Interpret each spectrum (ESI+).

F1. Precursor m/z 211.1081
126.055|100 C6H8NO2+ (C4H7NO lost), 211.108|91 precursor, 87.044|77 C4H7O2+, 70.065|60 C4H8N+, 84.081|19 C5H10N+,
72.081|14 C4H10N+, 193.931|14, 195.077|13 C9H11N2O3+ (CH4 lost), 183.113|12 C9H15N2O2+ (CO lost), 149.071|11 C8H9N2O+ (C2H6O2 lost),
88.076|11 C4H10NO+, 193.134|11, 187.917|9, 120.081|9 C8H10N+ (C2H5NO3 lost), 193.098|9 C10H13N2O2+ (H2O lost),
98.060|9 C5H8NO+, 152.071|8 C8H10NO2+ (C2H5NO lost), 81.034|8 C5H5O+, 84.045|8 C4H6NO+, 86.097|8 C5H12N+,
167.082|8 C8H11N2O2+ (C2H4O lost), 97.065|7 C6H9O+, 114.055|7 C5H8NO2+ (C5H7NO lost), 91.890|7, 194.082|7 C10H12NO3+ (NH3 lost),
109.029|7 C6H5O2+, 205.928|6, 125.072|6 C6H9N2O+ (C4H6O2 lost), 151.039|6 C8H7O3+ (C2H8N2 lost), 127.059|6,
138.092|6 C8H12NO+ (C2H3NO2 lost), 110.072|6, 188.925|5, 170.915|5, 121.076|5 C7H9N2+ (C3H6O3 lost),
115.051|5 C4H7N2O2+ (C6H8O lost)
Call: Ion formula C10H15N2O3+; adduct and structure open. RT 0.5 min.

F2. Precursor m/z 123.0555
123.056|100 precursor, 81.045|82 C4H5N2+ (C2H2O lost), 95.060|54 C5H7N2+ (CO lost), 96.044|16 C5H6NO+ (HCN lost), 80.050|14 C5H6N+ (HNCO lost),
105.037|11, 79.018|6 C5H3O+ (CH4N2 lost), 99.055|6, 100.024|5, 82.048|3,
68.050|3, 112.039|3, 83.061|3, 82.065|2, 62.990|2
Call: Ion formula C6H7N2O+; adduct and structure open. RT 0.3 min.

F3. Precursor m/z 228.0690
133.032|100 C5H9O2S+ (C5H5NO lost), 70.065|29 C4H8N+, 87.026|13 C4H7S+, 228.069|11 precursor, 61.011|7 C2H5S+,
134.035|5, 116.071|4 C5H10NO2+, 85.029|3, 211.108|3, 105.037|2
Call: Best ion formula, uncertain: C10H14NO3S+. RT 0.7 min.
Ranked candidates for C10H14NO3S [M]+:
  CSCCC(C(=O)O)[n+]1cccc(O)c1 (in silico) 0.17
  something else 0.83

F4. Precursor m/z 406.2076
227.128|100 C12H19O4+, 209.117|71 C12H17O3+, 85.065|68 C5H9O+, 191.107|55 C12H15O2+, 167.107|26 C10H15O2+,
149.096|26 C10H13O+, 131.086|24 C10H11+, 70.065|19, 145.101|19 C11H13+, 84.081|18,
163.112|13 C11H15O+, 86.097|13, 85.029|12 C4H5O2+, 72.081|10, 84.044|8,
120.081|8, 71.049|7 C4H7O+, 228.132|7, 111.044|7 C6H7O2+, 116.071|7,
210.121|7, 165.091|6 C10H13O2+, 153.054|6 C8H9O3+, 119.086|5 C9H11+, 69.070|5 C5H9+,
127.039|5 C6H7O3+, 86.068|5, 125.060|5 C7H9O2+, 258.946|5, 211.016|4,
192.111|4, 148.138|4, 173.094|4, 286.852|4, 88.039|4,
140.931|4
Call: Ion formula C18H32NO9+; adduct and structure open. Likely class: Fatty Acyls. RT 2.4 min.

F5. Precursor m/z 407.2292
70.065|100 C4H8N+, 213.124|98 C10H17N2O3+, 126.055|57 C6H8NO2+, 98.060|55 C5H8NO+, 407.229|38 precursor,
310.176|36 C15H24N3O4+ (C5H7NO lost), 116.071|27 C5H10NO2+, 195.113|21 C10H15N2O2+, 120.081|19 C8H10N+, 166.086|12 C9H12NO2+,
167.118|12 C9H15N2O+, 214.127|10, 84.081|9 C5H10N+, 311.180|5, 110.072|5 C5H8N3+,
71.069|4, 86.097|4 C5H12N+, 181.050|4, 262.140|4, 147.113|4,
130.087|4, 99.064|3, 127.059|3, 84.045|3, 72.081|2,
105.070|2, 130.051|2, 181.087|2
Call: C20H31N4O5+; most likely C20H30N4O5 as [M+H]+. No structure assigned. RT 0.5 min.
Ranked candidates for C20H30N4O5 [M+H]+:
  O=C(O)C1CCCN1C(=O)C1CCCN1C(=O)C1CCCN1C(=O)C1CCCN1 (in silico) 0.22
  O=C(OC(=O)C1CCCN1C(=O)C1CCCN1)C1CCCN1C(=O)C1CCCN1 0.03
  something else 0.75

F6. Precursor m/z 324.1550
116.071|100 C5H10NO2+, 70.065|91 C4H8N+, 181.097|40 C9H13N2O2+, 209.093|33 C10H13N2O3+, 84.081|20 C5H10N+,
86.097|14 C5H12N+, 324.153|13 precursor, 194.068|12, 84.045|11 C4H6NO+, 213.124|7 C10H17N2O3+,
182.101|6, 243.063|6, 249.159|6 C14H21N2O2+ (CHNO3 lost), 110.072|5 C5H8N3+, 74.097|5 C4H12N+,
288.281|5, 92.041|5, 117.074|5, 243.148|4, 189.991|4,
61.021|4
Call: C15H22N3O5+; most likely C15H21N3O5 as [M+H]+. No structure assigned. RT 0.7 min.
Ranked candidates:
  O=C1CCC(C(=O)N2CCCC2C(=O)N2CCCC2C(=O)O)N1 as [M+H]+ (in silico) 0.23
  Glu-Pro-Pro, NC(CCC(=O)O)C(=O)N1CCCC1C(=O)N1CCCC1C(=O)O as [M+H-H2O]+ 0.05
  something else 0.72

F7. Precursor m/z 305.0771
172.039|100 C10H6NO2+, 305.077|91 precursor, 190.050|53 C10H8NO3+, 144.045|31 C9H6NO+, 215.082|22 C12H11N2O2+ (C2H2O4 lost),
90.977|17, 189.066|14 C10H9N2O2+, 173.043|13, 116.050|12 C8H6N+, 187.087|12 C11H11N2O+,
199.051|11 C11H7N2O2+, 86.096|9, 70.065|9 C4H8N+, 191.053|8, 287.067|8 C14H11N2O5+ (H2O lost),
70.029|7 C3H4NO+, 217.089|6, 153.080|6, 252.166|5, 180.208|5,
125.158|5, 145.019|5, 165.092|5, 69.075|5, 53.028|5,
97.087|5, 60.049|4, 50.070|4
Call: C14H13N2O6+; most likely C14H12N2O6 as [M+H]+. No structure assigned. Likely class: Carboxylic acids and derivatives. RT 1.8 min.
Ranked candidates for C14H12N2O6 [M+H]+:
  2-(2-oxo-1,2-dihydroquinoline-4-carboxamido)succinic acid, O=C(O)CC(NC(=O)c1cc(O)nc2ccccc12)C(=O)O 0.30
  something else 0.70

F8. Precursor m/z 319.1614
84.081|100 C5H10N+, 70.065|72 C4H8N+, 116.071|60 C5H10NO2+, 319.162|56 precursor, 110.071|51 C5H8N3+,
130.087|36 C6H12NO2+, 72.081|36 C4H10N+, 147.113|29 C6H15N2O2+, 158.093|26 C6H12N3O2+, 129.103|26 C6H13N2O+,
204.098|25 C7H14N3O4+, 86.097|23 C5H12N+, 173.129|18 C8H17N2O2+, 159.077|16 C6H11N2O3+, 164.930|16,
102.055|14 C4H8NO2+, 156.077|13 C6H10N3O2+, 84.044|13 C4H6NO+, 157.047|12, 114.066|11 C4H8N3O+,
302.136|11 C12H20N3O6+ (NH3 lost), 130.050|11 C5H8NO3+, 70.029|10 C3H4NO+, 88.039|10 C3H6NO2+, 257.113|10 C11H17N2O5+ (CH6N2O lost),
173.092|9 C7H13N2O3+, 86.060|9 C4H8NO+, 187.108|8 C8H15N2O3+, 145.061|8 C5H9N2O3+, 157.097|8 C7H13N2O2+,
74.060|7 C3H8NO+, 258.098|7 C11H16NO6+ (CH7N3 lost), 256.129|7 C11H18N3O4+ (CH5NO2 lost), 274.140|7 C11H20N3O5+ (CH3NO lost), 301.151|6 C12H21N4O5+ (H2O lost),
90.055|6 C3H8NO2+
Call: C12H23N4O6+; most likely C12H22N4O6 as [M+H]+. No structure assigned. Likely class: Carboxylic acids and derivatives. RT 0.3 min.
Ranked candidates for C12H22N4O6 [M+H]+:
  N=C(NCCCC(N)C(=O)O)NC(CCCC(=O)O)C(=O)O 0.06
  Imidazolone A, NC(CCCN=C1NC(=O)C(CC(O)C(O)CO)N1)C(=O)O 0.04
  something else 0.90

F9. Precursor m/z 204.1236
85.029|100 C4H5O2+, 204.124|41 precursor, 60.081|17 C3H10N+, 145.050|16 C6H9O4+ (C3H9N lost), 128.071|6,
72.081|5, 84.081|5, 158.129|5, 86.032|4, 144.102|4 C7H14NO2+ (C2H4O2 lost),
100.076|3, 146.081|3, 70.065|3, 97.029|3, 135.092|3,
84.045|3, 126.055|3, 142.087|2, 128.951|2, 90.055|2,
60.045|2, 110.071|2
Call: [M]+ of C9H18NO4. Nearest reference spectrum Acetylcarnitine, CC(=O)OC(CC(=O)O)C[N+](C)(C)C; the fit is partial, so an isomer is as likely. Compound class: Lipids and lipid-like molecules > Fatty Acyls. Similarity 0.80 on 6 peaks. RT 0.3 min.

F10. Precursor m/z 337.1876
207.066|100 C11H11O4+, 337.187|74 precursor, 147.044|31 C9H7O2+, 97.065|30 C6H9O+, 175.039|28 C10H7O3+,
115.075|26 C6H11O2+, 123.081|25 C8H11O+, 151.039|23 C8H7O3+, 177.055|16 C10H9O3+, 84.081|14 C5H10N+,
101.060|12 C5H9O2+, 208.069|12, 114.103|12 C5H12N3+, 320.161|11 C16H22N3O4+ (NH3 lost), 183.102|10 C10H15O3+,
72.081|10 C4H10N+, 86.097|10 C5H12N+, 70.065|8 C4H8N+, 95.086|8 C7H11+, 120.081|8 C8H10N+,
129.103|7 C6H13N2O+, 109.065|7 C7H9O+, 59.050|6 C3H7O+, 234.113|6 C13H16NO3+, 55.055|5 C4H7+,
121.101|5 C9H13+, 116.071|5 C5H10NO2+, 235.129|5, 169.085|5 C9H13O3+, 105.121|5,
128.004|5, 287.903|5, 128.904|5, 91.087|5 C3H11N2O+, 53.039|4 C4H5+,
61.062|4
Call: C16H25N4O4+; most likely C16H24N4O4 as [M+H]+. No structure assigned. RT 2.4 min.

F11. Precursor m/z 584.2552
177.055|100 C10H9O3+, 207.102|61 C12H15O3+, 165.091|53 C10H13O2+, 161.096|43 C11H13O+, 70.066|40,
86.097|26, 145.029|22 C9H5O2+, 225.112|20 C12H17O4+, 181.050|18 C9H9O4+, 137.097|18 C9H13O+,
116.071|11, 189.091|10 C12H13O2+, 72.081|8, 84.081|8, 197.118|8 C11H17O3+,
147.081|7 C10H11O+, 146.033|7, 557.509|7, 387.163|6, 272.718|6,
525.985|6, 84.045|6, 109.101|6 C8H13+, 355.412|5, 120.081|5,
88.113|5, 74.060|5, 101.919|5, 63.983|5, 133.114|5
Call: Ion formula C24H42NO15+; adduct and structure open. RT 2.6 min.

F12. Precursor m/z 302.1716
132.066|100 C5H10NO3+, 86.097|50 C5H12N+, 143.118|41 C7H15N2O+, 86.060|15 C4H8NO+, 72.081|9 C4H10N+,
185.165|9 C10H21N2O+, 132.102|8 C6H14NO2+, 70.065|7 C4H8N+, 84.081|6 C5H10N+, 130.086|6 C6H12NO2+,
171.113|6 C8H15N2O2+, 144.122|6, 201.124|5 C9H17N2O3+, 243.171|5 C12H23N2O3+ (CHNO2 lost), 259.074|5,
133.069|5, 110.071|4 C5H8N3+, 189.124|4 C8H17N2O3+, 116.071|4, 87.100|4,
84.045|4, 111.117|4, 128.071|3, 97.069|3, 200.966|3,
213.160|3, 64.096|3, 65.037|2, 89.973|2
Call: C13H24N3O5+; most likely C13H23N3O5 as [M+H]+. No structure assigned. Likely class: Carboxylic acids and derivatives. RT 0.7 min.
Ranked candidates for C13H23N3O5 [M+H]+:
  CC(C)CC(NC(=O)CN)C(=O)N1CC(O)CC1C(=O)O 0.27
  CCC(C)C(NC(=O)CN)C(=O)N1CC(O)CC1C(=O)O (in silico) 0.06
  something else 0.67

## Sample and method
Species: Mus musculus
Mass spectrometer: Q Exactive
Run details: material: feces; treatment: mono-colonized with Fusobacterium mortiforum
Project: Mono-Colonized GF Reporter Mice
Accession: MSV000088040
